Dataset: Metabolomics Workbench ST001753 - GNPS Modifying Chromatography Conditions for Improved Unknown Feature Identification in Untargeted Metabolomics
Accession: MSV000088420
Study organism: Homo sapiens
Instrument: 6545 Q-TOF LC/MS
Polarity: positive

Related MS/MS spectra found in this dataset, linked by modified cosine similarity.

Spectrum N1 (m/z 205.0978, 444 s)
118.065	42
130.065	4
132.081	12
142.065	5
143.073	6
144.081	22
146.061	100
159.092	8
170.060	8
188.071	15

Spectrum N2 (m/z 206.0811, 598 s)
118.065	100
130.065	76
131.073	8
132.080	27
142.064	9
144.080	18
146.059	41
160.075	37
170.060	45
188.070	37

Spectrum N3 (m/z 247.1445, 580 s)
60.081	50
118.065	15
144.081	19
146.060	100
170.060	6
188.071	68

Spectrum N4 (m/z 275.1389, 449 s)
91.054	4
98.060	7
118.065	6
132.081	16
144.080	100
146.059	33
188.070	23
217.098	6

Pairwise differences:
N2 = N1 +O -HN (0.983)
N3 = N1 +C3H6 (42.047)
N4 = N1 +C4H6O (70.041)

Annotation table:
N1: Level 2: Tryptophan | C11H12N2O2 | [M+H]+ | NC(Cc1c[nH]c2ccccc12)C(=O)O
N2: [M+H]+ of Indolelactic acid (C11H11NO3); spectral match. O=C(O)C(O)Cc1c[nH]c2ccccc12
N3: Level 2: Hypaphorine | C14H18N2O2 | [M+H]+ | C[N+](C)(C)C(Cc1c[nH]c2ccccc12)C(=O)[O-]
N4: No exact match. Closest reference: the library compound, CC(C)C(NC(=O)CNC(Cc1c[nH]c2ccccc12)C(=O)O)C(=O)O ([M+H]+ 362.1710), shifted by -87.0320 (-C3H5NO2). Likely C15H18N2O3, observed as [M+H]+. The scaffold is a hypothesis.
